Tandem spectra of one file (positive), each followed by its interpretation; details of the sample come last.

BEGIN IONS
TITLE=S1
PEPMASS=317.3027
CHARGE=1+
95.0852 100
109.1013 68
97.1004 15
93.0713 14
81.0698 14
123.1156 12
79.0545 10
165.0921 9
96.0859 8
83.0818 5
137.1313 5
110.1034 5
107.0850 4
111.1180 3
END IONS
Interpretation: Ion C19H41O3+, likely [M+H]+ of C19H40O3; structure open. Likely class: Fatty Acyls. Eluted at 597 s.
Peaks:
- 79.0545 C6H7+
- 81.0698 C6H9+
- 95.0852 C7H11+
- 97.1004 C7H13+
- 109.1013 C8H13+
- 123.1156 C9H15+
- 137.1313 C10H17+

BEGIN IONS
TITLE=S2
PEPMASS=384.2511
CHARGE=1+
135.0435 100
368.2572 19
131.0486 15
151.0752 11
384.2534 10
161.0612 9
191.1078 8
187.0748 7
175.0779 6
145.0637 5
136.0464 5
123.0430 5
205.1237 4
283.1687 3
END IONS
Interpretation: Tentative: guineensine (C24H33NO3, [M+H]+), CC(C)CNC(=O)C=CC=CCCCCCCC=Cc1ccc2c(c1)OCO2, or a close isomer. Branching and double-bond position are not determined by this spectrum. Class: Benzodioxoles. Eluted at 603 s.
Peaks:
- 123.0430 C7H7O2+
- 131.0486 C9H7O+
- 135.0435 C8H7O2+
- 145.0637 C10H9O+
- 187.0748 C12H11O2+
- 283.1687 C19H23O2+
- 384.2534 precursor

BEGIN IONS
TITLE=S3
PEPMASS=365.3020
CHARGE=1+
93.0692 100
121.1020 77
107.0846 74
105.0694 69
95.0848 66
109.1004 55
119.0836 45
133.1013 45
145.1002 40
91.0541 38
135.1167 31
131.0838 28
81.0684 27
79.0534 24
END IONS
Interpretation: Composition C23H41O3+; not identified further. Eluted at 622 s.
Peaks:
- 79.0534 C6H7+
- 91.0541 C7H7+
- 93.0692 C7H9+
- 95.0848 C7H11+
- 105.0694 C8H9+
- 107.0846 C8H11+
- 109.1004 C8H13+
- 133.1013 C10H13+
- 135.1167 C10H15+
- 145.1002 C11H13+

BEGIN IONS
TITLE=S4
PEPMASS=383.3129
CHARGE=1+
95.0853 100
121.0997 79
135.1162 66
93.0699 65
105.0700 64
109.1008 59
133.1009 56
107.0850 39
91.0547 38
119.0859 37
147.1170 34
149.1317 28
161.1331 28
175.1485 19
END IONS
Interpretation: Ion C23H43O4+, likely [M+H]+ of C23H42O4; structure open. Eluted at 623 s.
Peaks:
- 91.0547 C7H7+
- 93.0699 C7H9+
- 95.0853 C7H11+
- 105.0700 C8H9+
- 107.0850 C8H11+
- 109.1008 C8H13+
- 119.0859 C9H11+
- 133.1009 C10H13+
- 135.1162 C10H15+
- 147.1170 C11H15+
- 149.1317 C11H17+
- 161.1331 C12H17+
- 175.1485 C13H19+

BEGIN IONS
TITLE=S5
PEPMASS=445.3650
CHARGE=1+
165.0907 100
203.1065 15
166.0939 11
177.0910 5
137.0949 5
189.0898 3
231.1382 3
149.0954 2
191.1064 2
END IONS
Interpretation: Composition C29H49O3+; not identified further. Likely class: Prenol lipids. Eluted at 631 s.
Peaks:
- 137.0949 C9H13O+
- 165.0907 C10H13O2+
- 177.0910 C11H13O2+
- 203.1065 C13H15O2+

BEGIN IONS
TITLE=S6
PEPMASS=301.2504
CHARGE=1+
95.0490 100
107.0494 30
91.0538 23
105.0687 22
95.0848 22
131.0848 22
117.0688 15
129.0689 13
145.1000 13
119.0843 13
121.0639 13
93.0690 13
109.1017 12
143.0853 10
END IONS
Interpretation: Composition C21H33O+; not identified further. Eluted at 639 s.
Peaks:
- 91.0538 C7H7+
- 93.0690 C7H9+
- 95.0490 C6H7O+
- 95.0848 C7H11+
- 105.0687 C8H9+
- 107.0494 C7H7O+
- 109.1017 C8H13+
- 117.0688 C9H9+
- 119.0843 C9H11+
- 121.0639 C8H9O+
- 129.0689 C10H9+
- 131.0848 C10H11+
- 143.0853 C11H11+
- 145.1000 C11H13+

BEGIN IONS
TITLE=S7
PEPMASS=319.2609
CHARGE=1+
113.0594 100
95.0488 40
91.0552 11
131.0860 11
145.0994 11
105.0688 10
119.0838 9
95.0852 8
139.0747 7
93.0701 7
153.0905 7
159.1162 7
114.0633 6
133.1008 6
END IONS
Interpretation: Composition C21H35O2+; not identified further. Eluted at 639 s.
Peaks:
- 93.0701 C7H9+
- 95.0488 C6H7O+
- 95.0852 C7H11+
- 105.0688 C8H9+
- 113.0594 C6H9O2+
- 131.0860 C10H11+
- 133.1008 C10H13+
- 139.0747 C8H11O2+
- 153.0905 C9H13O2+
- 159.1162 C12H15+

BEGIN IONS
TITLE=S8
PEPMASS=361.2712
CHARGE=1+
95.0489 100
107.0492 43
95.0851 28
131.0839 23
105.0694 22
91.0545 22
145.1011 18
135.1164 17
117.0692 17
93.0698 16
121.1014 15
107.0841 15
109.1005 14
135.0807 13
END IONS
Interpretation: Composition C23H37O3+; not identified further. Eluted at 639 s.
Peaks:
- 91.0545 C7H7+
- 93.0698 C7H9+
- 95.0489 C6H7O+
- 95.0851 C7H11+
- 105.0694 C8H9+
- 107.0492 C7H7O+
- 109.1005 C8H13+
- 117.0692 C9H9+
- 121.1014 C9H13+
- 135.0807 C9H11O+
- 135.1164 C10H15+
- 145.1011 C11H13+

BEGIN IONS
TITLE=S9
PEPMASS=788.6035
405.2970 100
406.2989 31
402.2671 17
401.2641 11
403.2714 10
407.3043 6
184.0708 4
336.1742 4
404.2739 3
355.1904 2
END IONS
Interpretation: No confident match or formula. Eluted at 643 s.

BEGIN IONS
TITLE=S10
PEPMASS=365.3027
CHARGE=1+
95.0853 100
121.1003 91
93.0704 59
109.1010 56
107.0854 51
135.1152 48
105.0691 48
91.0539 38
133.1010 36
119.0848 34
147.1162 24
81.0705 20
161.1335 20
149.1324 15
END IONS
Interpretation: Composition C23H41O3+; not identified further. Eluted at 647 s.
Peaks:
- 81.0705 C6H9+
- 91.0539 C7H7+
- 93.0704 C7H9+
- 95.0853 C7H11+
- 105.0691 C8H9+
- 107.0854 C8H11+
- 109.1010 C8H13+
- 119.0848 C9H11+
- 121.1003 C9H13+
- 133.1010 C10H13+
- 147.1162 C11H15+
- 149.1324 C11H17+

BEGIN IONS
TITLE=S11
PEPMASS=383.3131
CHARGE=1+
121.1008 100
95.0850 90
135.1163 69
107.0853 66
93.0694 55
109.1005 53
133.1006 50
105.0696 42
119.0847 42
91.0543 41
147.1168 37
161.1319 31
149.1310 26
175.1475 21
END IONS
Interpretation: Ion C23H43O4+, likely [M+H]+ of C23H42O4; structure open. Eluted at 649 s.
Peaks:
- 91.0543 C7H7+
- 93.0694 C7H9+
- 95.0850 C7H11+
- 105.0696 C8H9+
- 107.0853 C8H11+
- 109.1005 C8H13+
- 119.0847 C9H11+
- 121.1008 C9H13+
- 133.1006 C10H13+
- 135.1163 C10H15+
- 147.1168 C11H15+
- 161.1319 C12H17+
- 175.1475 C13H19+

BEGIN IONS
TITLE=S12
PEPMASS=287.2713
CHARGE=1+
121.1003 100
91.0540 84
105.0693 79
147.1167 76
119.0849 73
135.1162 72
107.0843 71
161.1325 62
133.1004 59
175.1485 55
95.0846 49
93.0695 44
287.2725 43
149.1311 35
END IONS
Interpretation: Composition C21H35+; not identified further. Eluted at 649 s.
Peaks:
- 91.0540 C7H7+
- 93.0695 C7H9+
- 95.0846 C7H11+
- 105.0693 C8H9+
- 107.0843 C8H11+
- 119.0849 C9H11+
- 121.1003 C9H13+
- 133.1004 C10H13+
- 135.1162 C10H15+
- 147.1167 C11H15+
- 161.1325 C12H17+
- 175.1485 C13H19+
- 287.2725 precursor

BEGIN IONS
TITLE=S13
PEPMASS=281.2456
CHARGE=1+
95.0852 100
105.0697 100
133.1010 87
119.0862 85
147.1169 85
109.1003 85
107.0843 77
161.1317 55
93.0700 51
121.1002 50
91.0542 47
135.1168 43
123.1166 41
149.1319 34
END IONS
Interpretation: Composition C18H33O2+; not identified further. Likely class: Fatty Acyls. Eluted at 651 s.
Peaks:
- 91.0542 C7H7+
- 93.0700 C7H9+
- 95.0852 C7H11+
- 105.0697 C8H9+
- 109.1003 C8H13+
- 119.0862 C9H11+
- 121.1002 C9H13+
- 123.1166 C9H15+
- 133.1010 C10H13+
- 135.1168 C10H15+
- 147.1169 C11H15+
- 149.1319 C11H17+

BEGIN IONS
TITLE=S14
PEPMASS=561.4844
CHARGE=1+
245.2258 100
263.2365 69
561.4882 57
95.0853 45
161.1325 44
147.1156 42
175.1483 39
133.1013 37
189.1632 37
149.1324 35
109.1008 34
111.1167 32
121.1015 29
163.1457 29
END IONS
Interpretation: Composition C36H65O4+; not identified further. Likely class: Fatty Acyls. Eluted at 651 s.
Peaks:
- 95.0853 C7H11+
- 109.1008 C8H13+
- 111.1167 C8H15+
- 121.1015 C9H13+
- 133.1013 C10H13+
- 147.1156 C11H15+
- 149.1324 C11H17+
- 161.1325 C12H17+
- 175.1483 C13H19+
- 189.1632 C14H21+
- 245.2258 C18H29+
- 263.2365 C18H31O+
- 561.4882 precursor

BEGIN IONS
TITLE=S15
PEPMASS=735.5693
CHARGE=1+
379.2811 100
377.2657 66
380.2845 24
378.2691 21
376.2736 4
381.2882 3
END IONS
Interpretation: Composition C42H80NaO8+; not identified further. Eluted at 653 s.
Peaks:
- 377.2657 C21H38NaO4+
- 379.2811 C21H40NaO4+

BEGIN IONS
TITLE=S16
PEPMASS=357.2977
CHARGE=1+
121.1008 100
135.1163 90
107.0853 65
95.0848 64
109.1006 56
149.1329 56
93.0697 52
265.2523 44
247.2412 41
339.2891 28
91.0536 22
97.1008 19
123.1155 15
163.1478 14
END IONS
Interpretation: Lipid MG 18:1 (C21H40O4, [M+H]+), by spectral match. Eluted at 654 s.
Peaks:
- 93.0697 C7H9+
- 95.0848 C7H11+
- 97.1008 C7H13+
- 107.0853 C8H11+
- 109.1006 C8H13+
- 121.1008 C9H13+
- 135.1163 C10H15+
- 149.1329 C11H17+
- 163.1478 C12H19+
- 247.2412 C18H31+
- 265.2523 C18H33O+ (C3H8O3 lost)
- 339.2891 C21H39O3+ (H2O lost)

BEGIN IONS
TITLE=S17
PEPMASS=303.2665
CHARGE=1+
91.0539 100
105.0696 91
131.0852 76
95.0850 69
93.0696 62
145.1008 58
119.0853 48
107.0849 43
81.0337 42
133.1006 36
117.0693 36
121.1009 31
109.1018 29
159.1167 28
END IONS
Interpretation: Composition C21H35O+; not identified further. Eluted at 663 s.
Peaks:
- 81.0337 C5H5O+
- 91.0539 C7H7+
- 93.0696 C7H9+
- 95.0850 C7H11+
- 105.0696 C8H9+
- 107.0849 C8H11+
- 109.1018 C8H13+
- 117.0693 C9H9+
- 119.0853 C9H11+
- 121.1009 C9H13+
- 131.0852 C10H11+
- 133.1006 C10H13+
- 145.1008 C11H13+
- 159.1167 C12H15+

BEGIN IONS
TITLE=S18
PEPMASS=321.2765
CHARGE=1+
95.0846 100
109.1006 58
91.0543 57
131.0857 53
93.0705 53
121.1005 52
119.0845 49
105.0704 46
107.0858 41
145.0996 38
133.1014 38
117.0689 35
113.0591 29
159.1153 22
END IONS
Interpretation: Composition C21H37O2+; not identified further. Eluted at 670 s.
Peaks:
- 91.0543 C7H7+
- 93.0705 C7H9+
- 95.0846 C7H11+
- 105.0704 C8H9+
- 107.0858 C8H11+
- 109.1006 C8H13+
- 113.0591 C6H9O2+
- 117.0689 C9H9+
- 119.0845 C9H11+
- 121.1005 C9H13+
- 131.0857 C10H11+
- 133.1014 C10H13+

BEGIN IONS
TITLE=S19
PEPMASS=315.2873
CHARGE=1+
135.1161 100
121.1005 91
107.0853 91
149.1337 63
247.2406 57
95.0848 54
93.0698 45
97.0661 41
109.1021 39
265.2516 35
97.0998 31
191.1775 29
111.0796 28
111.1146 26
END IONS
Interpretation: Ion C19H39O3+, likely [M+H]+ of C19H38O3; structure open. Likely class: Fatty Acyls. Eluted at 670 s.
Peaks:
- 93.0698 C7H9+
- 95.0848 C7H11+
- 107.0853 C8H11+
- 111.0796 C7H11O+
- 121.1005 C9H13+
- 135.1161 C10H15+
- 247.2406 C18H31+ (CH8O3 lost)
- 265.2516 C18H33O+ (CH6O2 lost)

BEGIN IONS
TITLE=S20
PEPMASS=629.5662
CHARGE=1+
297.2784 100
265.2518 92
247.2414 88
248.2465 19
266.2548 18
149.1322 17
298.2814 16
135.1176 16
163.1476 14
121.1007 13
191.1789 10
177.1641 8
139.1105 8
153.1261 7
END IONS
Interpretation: Composition C38H77O6+; not identified further. Likely class: Fatty Acyls. Eluted at 672 s.
Peaks:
- 121.1007 C9H13+
- 139.1105 C9H15O+
- 149.1322 C11H17+
- 153.1261 C10H17O+
- 163.1476 C12H19+
- 177.1641 C13H21+
- 191.1789 C14H23+
- 247.2414 C18H31+
- 265.2518 C18H33O+
- 297.2784 C19H37O2+

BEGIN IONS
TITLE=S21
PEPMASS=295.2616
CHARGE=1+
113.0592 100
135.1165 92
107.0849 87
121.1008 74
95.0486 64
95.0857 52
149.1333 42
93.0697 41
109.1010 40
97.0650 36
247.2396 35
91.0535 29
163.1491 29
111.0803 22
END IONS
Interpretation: Composition C19H35O2+; not identified further. Eluted at 673 s.
Peaks:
- 91.0535 C7H7+
- 93.0697 C7H9+
- 95.0486 C6H7O+
- 95.0857 C7H11+
- 97.0650 C6H9O+
- 107.0849 C8H11+
- 109.1010 C8H13+
- 111.0803 C7H11O+
- 113.0592 C6H9O2+
- 121.1008 C9H13+
- 135.1165 C10H15+

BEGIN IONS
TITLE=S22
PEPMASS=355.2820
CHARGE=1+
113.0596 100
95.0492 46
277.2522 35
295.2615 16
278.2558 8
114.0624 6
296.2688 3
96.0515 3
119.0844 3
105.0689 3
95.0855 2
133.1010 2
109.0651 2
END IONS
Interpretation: Ion C21H39O4+, likely [M+H]+ of C21H38O4; structure open. Eluted at 674 s.
Candidates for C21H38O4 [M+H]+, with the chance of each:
- 0.38 Persenone B, CCCCCCCCCCCCCC=CC(=O)CC(O)COC(C)=O
- 0.04 [(2R,3R,4R)-2-methyl-5-oxo-4-tetradecyloxolan-3-yl] acetate, CCCCCCCCCCCCCCC1C(=O)OC(C)C1OC(C)=O
- 0.03 7-(2-hydroxytetradecyl)-2,6-dioxabicyclo[3.3.1]nonan-3-one, CCCCCCCCCCCCC(O)CC1CC2CC(CC(=O)O2)O1
- 0.55 other
Peaks:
- 95.0492 C6H7O+
- 113.0596 C6H9O2+
- 277.2522 C19H33O+ (C2H6O3 lost)
- 295.2615 C19H35O2+ (C2H4O2 lost)

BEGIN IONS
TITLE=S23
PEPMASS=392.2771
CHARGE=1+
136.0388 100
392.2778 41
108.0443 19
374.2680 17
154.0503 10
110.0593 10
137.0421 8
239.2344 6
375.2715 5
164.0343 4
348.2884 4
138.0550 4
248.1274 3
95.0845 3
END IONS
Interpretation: Composition C23H38NO4+; not identified further. Eluted at 678 s.
Peaks:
- 108.0443 C6H6NO+
- 110.0593 C6H8NO+
- 136.0388 C7H6NO2+
- 154.0503 C7H8NO3+
- 164.0343 C8H6NO3+
- 374.2680 C23H36NO3+ (H2O lost)
- 392.2778 precursor

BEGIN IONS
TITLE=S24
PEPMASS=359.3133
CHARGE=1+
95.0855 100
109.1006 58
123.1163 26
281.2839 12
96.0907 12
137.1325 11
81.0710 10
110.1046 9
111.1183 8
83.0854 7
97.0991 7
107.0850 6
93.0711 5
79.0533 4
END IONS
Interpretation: Ion C21H43O4+, likely [M+H]+ of C21H42O4; structure open. Likely class: Fatty Acyls. Eluted at 688 s.
Candidates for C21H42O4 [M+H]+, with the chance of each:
- 0.19 CCCCCCCCCCCCCCCC(O)CC(O)COC(C)=O (in silico)
- 0.03 methyl 3,8-dihydroxyicosanoate, CCCCCCCCCCCCC(O)CCCCC(O)CC(=O)OC
- 0.78 other
Peaks:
- 79.0533 C6H7+
- 83.0854 C6H11+
- 95.0855 C7H11+
- 107.0850 C8H11+
- 109.1006 C8H13+
- 123.1163 C9H15+
- 137.1325 C10H17+
- 281.2839 C19H37O+ (C2H6O3 lost)

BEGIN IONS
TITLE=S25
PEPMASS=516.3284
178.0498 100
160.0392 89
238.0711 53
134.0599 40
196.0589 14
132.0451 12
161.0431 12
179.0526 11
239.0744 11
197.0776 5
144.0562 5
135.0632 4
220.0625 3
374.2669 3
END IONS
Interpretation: Unassigned. Eluted at 688 s.

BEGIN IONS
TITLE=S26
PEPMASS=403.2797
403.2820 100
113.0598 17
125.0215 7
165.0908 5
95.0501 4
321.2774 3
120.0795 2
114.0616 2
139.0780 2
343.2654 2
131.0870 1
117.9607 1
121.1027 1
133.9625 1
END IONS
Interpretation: Unassigned. Eluted at 694 s.

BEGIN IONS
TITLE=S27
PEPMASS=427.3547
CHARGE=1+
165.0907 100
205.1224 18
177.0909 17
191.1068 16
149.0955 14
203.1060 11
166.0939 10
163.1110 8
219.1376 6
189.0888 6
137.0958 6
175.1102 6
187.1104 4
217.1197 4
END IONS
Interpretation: Composition C29H47O2+; not identified further. Likely class: Prenol lipids. Eluted at 703 s.
Candidates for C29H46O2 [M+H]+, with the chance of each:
- 0.46 CC(C)=CCCC(C)=CCCC(C)CCCC1(C)CCc2c(C)c(O)c(C)c(C)c2O1
- 0.54 other
Peaks:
- 137.0958 C9H13O+
- 149.0955 C10H13O+
- 163.1110 C11H15O+
- 165.0907 C10H13O2+
- 177.0909 C11H13O2+
- 191.1068 C12H15O2+
- 203.1060 C13H15O2+
- 205.1224 C13H17O2+
- 219.1376 C14H19O2+

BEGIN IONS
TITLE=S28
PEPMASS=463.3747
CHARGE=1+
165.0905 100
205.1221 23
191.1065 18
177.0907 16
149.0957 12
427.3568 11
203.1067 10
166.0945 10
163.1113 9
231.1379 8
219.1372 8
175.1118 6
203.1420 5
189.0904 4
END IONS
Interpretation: Ion C29H51O4+, likely [M+H]+ of C29H50O4; structure open. Eluted at 703 s.
Candidates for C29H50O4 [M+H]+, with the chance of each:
- 0.22 Cc1c(C)c2c(c(C)c1O)CCC(C)(CCCC(C)CCCC(C)(O)CCCC(C)(C)O)O2
- 0.05 Cc1c(C)c2c(c(C)c1O)CCC(C)(CCCC(C)CC(O)CC(C)CCCC(C)(C)O)O2
- 0.04 CC1=C(C)C(=O)C(CCC(C)(O)CCCC(C)CCCC(C)CCCC(C)CO)=C(C)C1=O
- 0.69 other
Peaks:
- 149.0957 C10H13O+
- 163.1113 C11H15O+
- 165.0905 C10H13O2+
- 175.1118 C12H15O+
- 177.0907 C11H13O2+
- 189.0904 C12H13O2+
- 191.1065 C12H15O2+
- 203.1067 C13H15O2+
- 203.1420 C14H19O+
- 205.1221 C13H17O2+
- 219.1372 C14H19O2+
- 231.1379 C15H19O2+
- 427.3568 C29H47O2+ (2 H2O lost)

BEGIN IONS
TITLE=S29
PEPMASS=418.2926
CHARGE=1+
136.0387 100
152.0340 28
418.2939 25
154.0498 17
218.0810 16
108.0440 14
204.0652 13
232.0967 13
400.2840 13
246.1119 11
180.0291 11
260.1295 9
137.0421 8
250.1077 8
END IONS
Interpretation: Composition C25H40NO4+; not identified further. Eluted at 710 s.
Peaks:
- 108.0440 C6H6NO+
- 136.0387 C7H6NO2+
- 152.0340 C7H6NO3+
- 154.0498 C7H8NO3+
- 180.0291 C8H6NO4+
- 204.0652 C11H10NO3+
- 218.0810 C12H12NO3+
- 232.0967 C13H14NO3+
- 246.1119 C14H16NO3+
- 250.1077 C13H16NO4+
- 400.2840 C25H38NO3+ (H2O lost)
- 418.2939 precursor

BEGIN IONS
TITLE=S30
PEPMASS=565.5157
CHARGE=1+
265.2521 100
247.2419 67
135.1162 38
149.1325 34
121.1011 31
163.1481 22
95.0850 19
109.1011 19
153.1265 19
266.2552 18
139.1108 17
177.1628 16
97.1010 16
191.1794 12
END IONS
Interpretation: Composition C36H69O4+; not identified further. Likely class: Fatty Acyls. Eluted at 711 s.
Peaks:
- 95.0850 C7H11+
- 97.1010 C7H13+
- 109.1011 C8H13+
- 121.1011 C9H13+
- 135.1162 C10H15+
- 139.1108 C9H15O+
- 149.1325 C11H17+
- 153.1265 C10H17O+
- 163.1481 C12H19+
- 177.1628 C13H21+
- 191.1794 C14H23+
- 247.2419 C18H31+
- 265.2521 C18H33O+

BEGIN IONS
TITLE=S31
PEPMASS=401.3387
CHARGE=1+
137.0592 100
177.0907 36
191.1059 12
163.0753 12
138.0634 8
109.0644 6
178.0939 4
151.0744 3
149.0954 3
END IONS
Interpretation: Composition C27H45O2+; not identified further. Likely class: Prenol lipids. Eluted at 712 s.
Peaks:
- 109.0644 C7H9O+
- 137.0592 C8H9O2+
- 163.0753 C10H11O2+
- 177.0907 C11H13O2+
- 191.1059 C12H15O2+

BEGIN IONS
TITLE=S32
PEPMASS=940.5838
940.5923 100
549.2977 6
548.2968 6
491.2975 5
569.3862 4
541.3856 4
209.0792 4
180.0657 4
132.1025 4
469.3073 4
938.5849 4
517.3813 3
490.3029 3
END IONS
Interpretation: No confident match or formula. Eluted at 732 s.

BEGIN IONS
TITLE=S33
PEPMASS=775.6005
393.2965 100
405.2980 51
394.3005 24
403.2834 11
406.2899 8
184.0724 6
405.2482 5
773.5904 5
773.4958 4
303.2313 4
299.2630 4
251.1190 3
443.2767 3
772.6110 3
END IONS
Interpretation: No annotation. Eluted at 733 s.

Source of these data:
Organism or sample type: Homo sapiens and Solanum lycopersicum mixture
Instrument: maXis
Preparation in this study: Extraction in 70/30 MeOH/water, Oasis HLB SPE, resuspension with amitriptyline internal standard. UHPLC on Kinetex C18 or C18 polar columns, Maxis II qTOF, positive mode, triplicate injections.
Sample: serum percent: 0; material: mixture of human serum (NIST SRM 1950), human fecal extracts and tomato seedling extract; extract: 70/30 methanol/water, SPE Oasis HLB
Title: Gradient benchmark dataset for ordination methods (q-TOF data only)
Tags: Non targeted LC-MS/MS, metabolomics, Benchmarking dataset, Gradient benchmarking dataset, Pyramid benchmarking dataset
